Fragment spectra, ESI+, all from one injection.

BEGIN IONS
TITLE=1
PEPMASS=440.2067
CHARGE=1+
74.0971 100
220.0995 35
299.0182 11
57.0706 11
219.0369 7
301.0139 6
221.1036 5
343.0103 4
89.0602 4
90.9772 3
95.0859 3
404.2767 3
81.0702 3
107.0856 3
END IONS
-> Unassigned. Elutes at 9.7 min.

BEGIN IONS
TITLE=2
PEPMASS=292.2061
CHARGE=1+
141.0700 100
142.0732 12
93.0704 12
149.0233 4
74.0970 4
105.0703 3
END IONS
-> The ion is C21H26N+. Likely class: Naphthalenes. (p = 1.00). Elutes at 9.0 min.
Fragment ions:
93.0704: C7H9+
141.0700: C11H9+

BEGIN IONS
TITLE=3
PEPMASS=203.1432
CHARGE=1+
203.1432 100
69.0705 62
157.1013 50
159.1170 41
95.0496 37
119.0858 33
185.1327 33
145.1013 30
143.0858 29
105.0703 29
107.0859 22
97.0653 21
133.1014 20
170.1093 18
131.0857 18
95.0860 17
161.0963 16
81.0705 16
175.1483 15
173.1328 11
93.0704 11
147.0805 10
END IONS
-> The ion is C14H19O+. (p = 1.00). Elutes at 9.6 min.
Fragment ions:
69.0705: C5H9+
81.0705: C6H9+
93.0704: C7H9+
95.0496: C6H7O+
95.0860: C7H11+
97.0653: C6H9O+
105.0703: C8H9+
107.0859: C8H11+
119.0858: C9H11+
131.0857: C10H11+
133.1014: C10H13+
143.0858: C11H11+
145.1013: C11H13+
147.0805: C10H11O+
157.1013: C12H13+
159.1170: C12H15+
161.0963: C11H13O+
170.1093: C13H14+•
173.1328: C13H17+
175.1483: C13H19+
185.1327: C14H17+
203.1432: C14H19O+ precursor

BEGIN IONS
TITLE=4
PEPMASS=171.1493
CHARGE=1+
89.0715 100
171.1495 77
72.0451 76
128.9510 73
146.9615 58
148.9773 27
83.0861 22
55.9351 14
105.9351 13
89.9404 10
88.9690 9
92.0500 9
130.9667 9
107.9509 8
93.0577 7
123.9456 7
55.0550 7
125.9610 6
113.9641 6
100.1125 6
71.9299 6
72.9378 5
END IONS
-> Ion C9H19N2O+, likely [M+H]+ of C9H18N2O; structure open. (p = 0.94). Elutes at 9.8 min.
Fragment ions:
55.0550: C4H7+
72.0451: C3H6NO+
83.0861: C6H11+
89.0715: C3H9N2O+
92.0500: C6H6N+
100.1125: C6H14N+
171.1495: C9H19N2O+ precursor

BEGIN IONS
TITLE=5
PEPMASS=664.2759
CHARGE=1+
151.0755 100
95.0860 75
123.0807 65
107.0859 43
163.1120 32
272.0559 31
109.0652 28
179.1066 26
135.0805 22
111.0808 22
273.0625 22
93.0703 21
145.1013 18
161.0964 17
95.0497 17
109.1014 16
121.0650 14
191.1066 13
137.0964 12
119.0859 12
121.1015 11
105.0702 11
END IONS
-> The ion is C36H42NO11+. (p = 0.93). Elutes at 9.8 min.
Fragment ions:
93.0703: C7H9+
95.0497: C6H7O+
95.0860: C7H11+
105.0702: C8H9+
107.0859: C8H11+
109.0652: C7H9O+
109.1014: C8H13+
111.0808: C7H11O+
119.0859: C9H11+
121.0650: C8H9O+
121.1015: C9H13+
123.0807: C8H11O+
135.0805: C9H11O+
137.0964: C9H13O+
145.1013: C11H13+
151.0755: C9H11O2+
161.0964: C11H13O+
163.1120: C11H15O+
179.1066: C11H15O2+
191.1066: C12H15O2+
272.0559: C14H10NO5+

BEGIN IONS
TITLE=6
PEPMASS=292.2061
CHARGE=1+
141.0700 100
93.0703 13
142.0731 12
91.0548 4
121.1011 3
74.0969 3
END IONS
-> The ion is C21H26N+. Likely class: Naphthalenes. (p = 1.00). Elutes at 8.6 min.
Fragment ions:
93.0703: C7H9+
141.0700: C11H9+

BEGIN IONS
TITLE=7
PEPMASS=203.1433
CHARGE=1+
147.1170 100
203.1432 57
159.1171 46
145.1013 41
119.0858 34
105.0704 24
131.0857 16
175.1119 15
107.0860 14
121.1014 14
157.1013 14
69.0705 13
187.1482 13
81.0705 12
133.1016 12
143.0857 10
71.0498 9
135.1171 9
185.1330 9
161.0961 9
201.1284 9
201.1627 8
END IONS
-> The ion is C14H19O+. (p = 1.00). Elutes at 9.8 min.
Fragment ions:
69.0705: C5H9+
71.0498: C4H7O+
81.0705: C6H9+
105.0704: C8H9+
107.0860: C8H11+
119.0858: C9H11+
121.1014: C9H13+
131.0857: C10H11+
133.1016: C10H13+
135.1171: C10H15+
143.0857: C11H11+
145.1013: C11H13+
147.1170: C11H15+
157.1013: C12H13+
159.1171: C12H15+
161.0961: C11H13O+
175.1119: C12H15O+
185.1330: C14H17+
203.1432: C14H19O+ precursor

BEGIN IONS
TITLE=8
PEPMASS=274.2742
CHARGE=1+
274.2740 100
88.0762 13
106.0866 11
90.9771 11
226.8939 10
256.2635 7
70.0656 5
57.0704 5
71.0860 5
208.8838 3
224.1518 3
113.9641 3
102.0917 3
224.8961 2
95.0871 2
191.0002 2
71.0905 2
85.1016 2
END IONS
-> Ion C16H36NO2+, likely [M+H]+ of C16H35NO2; structure open. (p = 0.92). Elutes at 9.1 min.
Fragment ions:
57.0704: C4H9+
70.0656: C4H8N+
71.0860: C5H11+
85.1016: C6H13+
88.0762: C4H10NO+
102.0917: C5H12NO+
106.0866: C4H12NO2+
256.2635: C16H34NO+
274.2740: C16H36NO2+ precursor
Possible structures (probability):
Lauryldiethanolamine, CCCCCCCCCCCCN(CCO)CCO as [M+H]+ 0.39
Palmitic acid, CCCCCCCCCCCCCCCC(=O)O as [M+NH4]+ 0.26
none of these 0.35

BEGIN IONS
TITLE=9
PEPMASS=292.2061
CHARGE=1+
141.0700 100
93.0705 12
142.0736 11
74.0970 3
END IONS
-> The ion is C21H26N+. Likely class: Naphthalenes. (p = 0.99). Elutes at 9.1 min.
Fragment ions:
93.0705: C7H9+
141.0700: C11H9+

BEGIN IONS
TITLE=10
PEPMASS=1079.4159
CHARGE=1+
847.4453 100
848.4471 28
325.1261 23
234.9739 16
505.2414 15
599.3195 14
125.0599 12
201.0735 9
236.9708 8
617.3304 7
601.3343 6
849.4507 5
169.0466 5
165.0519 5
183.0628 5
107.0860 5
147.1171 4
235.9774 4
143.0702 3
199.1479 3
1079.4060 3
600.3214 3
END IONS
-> Level 2: Fidaxomicin | C52H74Cl2O18 | [M+Na]+ | CCc1c(Cl)c(O)c(Cl)c(O)c1C(=O)OC1C(C)OC(OCC2=CC=CCC(O)C(C)=CC(CC)C(OC3OC(C)(C)C(OC(=O)C(C)C)C(O)C3O)C(C)=CC(C)=CCC(C(C)O)OC2=O)C(OC)C1O Stereochemistry is not determined. Class: Phenylpropanoids and polyketides / Macrolides and analogues. Elutes at 9.7 min.
Fragment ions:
107.0860: C8H11+
125.0599: C7H9O2+
143.0702: C7H11O3+
147.1171: C11H15+
165.0519: C7H10NaO3+
169.0466: C6H10NaO4+
183.0628: C7H12NaO4+
199.1479: C15H19+
201.0735: C7H14NaO5+
325.1261: C14H22NaO7+
1079.4060: C52H74Cl2NaO18+ precursor

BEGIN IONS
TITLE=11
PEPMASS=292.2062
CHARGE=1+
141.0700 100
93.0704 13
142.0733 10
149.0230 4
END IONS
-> The ion is C21H26N+. Likely class: Naphthalenes. (p = 1.00). Elutes at 8.8 min.
Fragment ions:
93.0704: C7H9+
141.0700: C11H9+

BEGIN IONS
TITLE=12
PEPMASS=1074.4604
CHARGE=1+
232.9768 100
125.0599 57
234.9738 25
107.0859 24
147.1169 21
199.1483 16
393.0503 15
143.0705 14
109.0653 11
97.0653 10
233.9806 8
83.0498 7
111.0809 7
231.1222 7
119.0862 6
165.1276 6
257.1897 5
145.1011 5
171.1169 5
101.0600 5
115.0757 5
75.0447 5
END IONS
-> [M+NH4]+, C52H74Cl2O18, CCc1c(Cl)c(O)c(Cl)c(O)c1C(=O)OC1C(C)OC(OCC2=CC=CCC(O)C(C)=CC(CC)C(OC3OC(C)(C)C(OC(=O)C(C)C)C(O)C3O)C(C)=CC(C)=CCC(C(C)O)OC2=O)C(OC)C1O, Fidaxomicin [level 2] A positional isomer or stereoisomer could give the same spectrum. Elutes at 9.7 min.
Fragment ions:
75.0447: C3H7O2+
83.0498: C5H7O+
97.0653: C6H9O+
101.0600: C5H9O2+
107.0859: C8H11+
109.0653: C7H9O+
111.0809: C7H11O+
115.0757: C6H11O2+
119.0862: C9H11+
125.0599: C7H9O2+
143.0705: C7H11O3+
145.1011: C11H13+
147.1169: C11H15+
165.1276: C11H17O+
171.1169: C13H15+
199.1483: C15H19+
231.1222: C11H19O5+
232.9768: C9H7Cl2O3+
257.1897: C18H25O+
393.0503: C16H19Cl2O7+

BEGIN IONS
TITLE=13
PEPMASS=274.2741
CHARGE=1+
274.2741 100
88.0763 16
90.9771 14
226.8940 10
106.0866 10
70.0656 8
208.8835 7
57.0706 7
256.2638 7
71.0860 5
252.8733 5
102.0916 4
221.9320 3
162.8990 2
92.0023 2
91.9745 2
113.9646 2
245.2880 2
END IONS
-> Ion C16H36NO2+, likely [M+H]+ of C16H35NO2; structure open. (p = 0.94). Elutes at 8.7 min.
Fragment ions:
57.0706: C4H9+
70.0656: C4H8N+
71.0860: C5H11+
88.0763: C4H10NO+
102.0916: C5H12NO+
106.0866: C4H12NO2+
256.2638: C16H34NO+
274.2741: C16H36NO2+ precursor
Possible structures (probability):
Lauryldiethanolamine, CCCCCCCCCCCCN(CCO)CCO as [M+H]+ 0.39
Palmitic acid, CCCCCCCCCCCCCCCC(=O)O as [M+NH4]+ 0.25
none of these 0.36

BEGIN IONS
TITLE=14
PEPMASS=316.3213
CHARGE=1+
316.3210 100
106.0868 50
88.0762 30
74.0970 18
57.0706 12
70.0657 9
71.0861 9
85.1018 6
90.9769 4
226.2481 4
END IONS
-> The ion is C19H42NO2+. (p = 1.00). Elutes at 8.5 min.
Fragment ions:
57.0706: C4H9+
71.0861: C5H11+
85.1018: C6H13+
316.3210: C19H42NO2+ precursor

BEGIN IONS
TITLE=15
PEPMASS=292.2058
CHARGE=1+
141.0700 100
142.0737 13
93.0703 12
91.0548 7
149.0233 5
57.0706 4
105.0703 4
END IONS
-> The ion is C21H26N+. Likely class: Naphthalenes. (p = 0.99). Elutes at 9.6 min.
Fragment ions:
91.0548: C7H7+
93.0703: C7H9+
141.0700: C11H9+

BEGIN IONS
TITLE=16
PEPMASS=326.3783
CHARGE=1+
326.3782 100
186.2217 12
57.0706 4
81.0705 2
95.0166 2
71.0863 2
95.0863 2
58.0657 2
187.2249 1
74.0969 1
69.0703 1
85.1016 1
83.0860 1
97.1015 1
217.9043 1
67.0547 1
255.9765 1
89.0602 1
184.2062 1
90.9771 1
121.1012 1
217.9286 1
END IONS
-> The ion is C22H48N+. Likely class: Organonitrogen compounds. (p = 1.00). Elutes at 9.7 min.
Fragment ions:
57.0706: C4H9+
58.0657: C3H8N+
69.0703: C5H9+
71.0863: C5H11+
74.0969: C4H12N+
83.0860: C6H11+
85.1016: C6H13+
97.1015: C7H13+
184.2062: C12H26N+
186.2217: C12H28N+
326.3782: C22H48N+ precursor

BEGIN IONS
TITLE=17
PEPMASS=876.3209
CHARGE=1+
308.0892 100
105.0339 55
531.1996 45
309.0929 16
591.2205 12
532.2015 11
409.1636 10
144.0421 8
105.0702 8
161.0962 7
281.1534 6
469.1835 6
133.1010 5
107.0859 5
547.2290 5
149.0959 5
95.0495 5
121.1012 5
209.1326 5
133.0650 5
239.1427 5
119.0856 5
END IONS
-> Level 3: C47H51NO14 | [M+Na]+ | Paclitaxel or isomer | CC(=O)OC1C(=O)C2(C)C(O)CC3OCC3(OC(C)=O)C2C(OC(=O)c2ccccc2)C2(O)CC(OC(=O)C(O)C(N=C(O)c3ccccc3)c3ccccc3)C(C)=C1C2(C)C The isomer Taxol (CC(=O)OC1=C2C(C)C(OC(=O)C(O)C(NC(=O)c3ccccc3)c3ccccc3)CC(O)(C(OC(=O)c3ccccc3)C3C4(OC(C)=O)COC4CC(O)C3(C)C1=O)C2(C)C) fits about as well. (Lipids and lipid-like molecules > Prenol lipids). Elutes at 9.7 min.
Fragment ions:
95.0495: C6H7O+
105.0339: C7H5O+
105.0702: C8H9+
107.0859: C8H11+
119.0856: C9H11+
121.1012: C9H13+
133.0650: C9H9O+
133.1010: C10H13+
308.0892: C16H15NNaO4+
409.1636: C22H26NaO6+
469.1835: C24H30NaO8+
531.1996: C29H32NaO8+
547.2290: C39H31O3+
591.2205: C31H36NaO10+

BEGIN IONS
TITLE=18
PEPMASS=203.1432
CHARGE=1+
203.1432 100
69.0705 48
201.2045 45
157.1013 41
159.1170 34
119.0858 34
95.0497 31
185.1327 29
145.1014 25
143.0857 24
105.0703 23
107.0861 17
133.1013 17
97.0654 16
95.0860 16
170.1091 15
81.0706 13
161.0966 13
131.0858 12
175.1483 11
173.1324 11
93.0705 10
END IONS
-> The ion is C14H19O+. (p = 1.00). Elutes at 9.7 min.
Fragment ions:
69.0705: C5H9+
81.0706: C6H9+
93.0705: C7H9+
95.0497: C6H7O+
95.0860: C7H11+
97.0654: C6H9O+
105.0703: C8H9+
107.0861: C8H11+
119.0858: C9H11+
131.0858: C10H11+
133.1013: C10H13+
143.0857: C11H11+
145.1014: C11H13+
157.1013: C12H13+
159.1170: C12H15+
161.0966: C11H13O+
170.1091: C13H14+•
173.1324: C13H17+
175.1483: C13H19+
185.1327: C14H17+
203.1432: C14H19O+ precursor

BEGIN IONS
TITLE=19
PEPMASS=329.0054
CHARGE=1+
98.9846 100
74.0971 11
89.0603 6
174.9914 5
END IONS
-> Unassigned. Elutes at 8.8 min.

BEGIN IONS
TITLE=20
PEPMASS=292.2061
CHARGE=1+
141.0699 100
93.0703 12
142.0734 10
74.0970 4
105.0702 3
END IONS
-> The ion is C21H26N+. Likely class: Naphthalenes. (p = 0.99). Elutes at 8.9 min.
Fragment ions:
93.0703: C7H9+
141.0699: C11H9+

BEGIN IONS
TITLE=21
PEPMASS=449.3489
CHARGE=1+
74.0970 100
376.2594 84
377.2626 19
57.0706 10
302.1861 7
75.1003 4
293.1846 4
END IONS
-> No confident match or formula. Elutes at 9.0 min.

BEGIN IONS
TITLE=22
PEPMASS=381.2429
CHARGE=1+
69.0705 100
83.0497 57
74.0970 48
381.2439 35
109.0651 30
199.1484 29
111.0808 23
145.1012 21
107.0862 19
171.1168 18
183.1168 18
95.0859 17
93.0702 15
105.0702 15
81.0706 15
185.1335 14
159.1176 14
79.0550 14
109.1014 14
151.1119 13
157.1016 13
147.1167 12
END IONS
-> The ion is C25H33O3+. (p = 1.00). Elutes at 9.7 min.
Fragment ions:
69.0705: C5H9+
79.0550: C6H7+
81.0706: C6H9+
83.0497: C5H7O+
93.0702: C7H9+
95.0859: C7H11+
105.0702: C8H9+
107.0862: C8H11+
109.0651: C7H9O+
109.1014: C8H13+
111.0808: C7H11O+
145.1012: C11H13+
147.1167: C11H15+
151.1119: C10H15O+
157.1016: C12H13+
159.1176: C12H15+
171.1168: C13H15+
183.1168: C14H15+
185.1335: C14H17+
199.1484: C15H19+
381.2439: C25H33O3+ precursor

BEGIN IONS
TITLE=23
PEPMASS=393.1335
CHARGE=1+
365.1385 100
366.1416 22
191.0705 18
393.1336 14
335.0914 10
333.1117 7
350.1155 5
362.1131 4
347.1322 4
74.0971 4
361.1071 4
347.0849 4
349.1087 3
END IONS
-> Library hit: Tephrosin; C23H22O7; [M+H-H2O]+; c12c(ccc3c1C=CC(C)(C)O3)C(=O)C1(O)c3cc(OC)c(OC)cc3OCC1O2. The spectrum does not separate it from [IIN-based: Match] (C=C(C)C1Cc2c(ccc3c2OC2COc4cc(OC)c(OC)cc4C2(O)C3=O)O1). Elutes at 9.1 min.
Fragment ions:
191.0705: C11H11O3+
333.1117: C21H17O4+
335.0914: C20H15O5+
361.1071: C22H17O5+
365.1385: C22H21O5+
393.1336: C23H21O6+ precursor

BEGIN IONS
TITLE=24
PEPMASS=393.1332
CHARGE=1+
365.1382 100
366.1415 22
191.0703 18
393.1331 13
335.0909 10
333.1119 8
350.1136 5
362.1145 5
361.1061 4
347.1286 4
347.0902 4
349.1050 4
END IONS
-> Level 2: Tephrosin | C23H22O7 | [M+H-H2O]+ | c12cc(OC)c(OC)cc1OCC1Oc3c(ccc4c3C=CC(C)(C)O4)C(=O)C21O The spectrum does not separate it from [IIN-based: Match] (C=C(C)C1Cc2c(ccc3c2OC2COc4cc(OC)c(OC)cc4C2(O)C3=O)O1). Compound class: Phenylpropanoids and polyketides / Isoflavonoids. Elutes at 9.2 min.
Fragment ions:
191.0703: C11H11O3+
333.1119: C21H17O4+
335.0909: C20H15O5+
347.1286: C22H19O4+
365.1382: C22H21O5+
393.1331: C23H21O6+ precursor

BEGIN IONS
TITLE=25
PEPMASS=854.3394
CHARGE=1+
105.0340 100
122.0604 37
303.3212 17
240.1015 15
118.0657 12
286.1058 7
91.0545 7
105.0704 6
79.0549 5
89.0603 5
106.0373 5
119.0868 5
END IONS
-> [M+H]+ of C47H51NO14: Paclitaxel, CC(=O)OC1C(=O)C2(C)C(O)CC3OCC3(OC(C)=O)C2C(OC(=O)c2ccccc2)C2(O)CC(OC(=O)C(O)C(NC(=O)c3ccccc3)c3ccccc3)C(C)=C1C2(C)C, or an isomer much like it. Likely class: Prenol lipids. (p = 0.99). Elutes at 9.5 min.
Fragment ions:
79.0549: C6H7+
91.0545: C7H7+
105.0340: C7H5O+
105.0704: C8H9+
118.0657: C8H8N+
122.0604: C7H8NO+
240.1015: C15H14NO2+
Possible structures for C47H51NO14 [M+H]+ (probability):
Paclitaxel, CC(=O)OC1C(=O)C2(C)C(O)CC3OCC3(OC(C)=O)C2C(OC(=O)c2ccccc2)C2(O)CC(OC(=O)C(O)C(NC(=O)c3ccccc3)c3ccccc3)C(C)=C1C2(C)C 0.17
CC(=O)OC1C(=O)C2(C)C(O)CC3OCC3(OC(=O)c3ccccc3)C2C(OC(C)=O)C2(O)CC(OC(=O)C(O)C(NC(=O)c3ccccc3)c3ccccc3)C(C)=C1C2(C)C 0.05
CC(=O)OC1C(=O)C2(C)C(O)CC(OC(C)=O)C3(CO3)C2C(OC(=O)c2ccccc2)C2(O)CC(OC(=O)C(O)C(NC(=O)c3ccccc3)c3ccccc3)C(C)=C1C2(C)C 0.05
COC(=O)C12COC1CC(O)C1(C)C(=O)C(OC(C)=O)C3=C(C)C(OC(=O)C(O)C(NC(=O)c4ccccc4)c4ccccc4)CC(O)(C(OC(=O)c4ccccc4)C12)C3(C)C 0.04
C=C(C)C12CC(OC(=O)C(O)C(NC(=O)c3ccccc3)c3ccccc3)C(C)=C1C(OC(C)=O)C(=O)C1(C)C(O)CC(O)C(O)(COC(C)=O)C1C2OC(=O)c1ccccc1 0.04
none of these 0.65

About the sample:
Mass spectrometer: Q Exactive HF
Preparation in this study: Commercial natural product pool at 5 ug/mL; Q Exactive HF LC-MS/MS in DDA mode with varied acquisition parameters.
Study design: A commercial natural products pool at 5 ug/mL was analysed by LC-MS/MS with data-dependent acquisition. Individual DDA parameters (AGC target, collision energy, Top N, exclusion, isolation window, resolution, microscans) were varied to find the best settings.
Method: DDA, isolation window setting 4
Dose: 5 ug/mL
Material: commercial natural products pool
Data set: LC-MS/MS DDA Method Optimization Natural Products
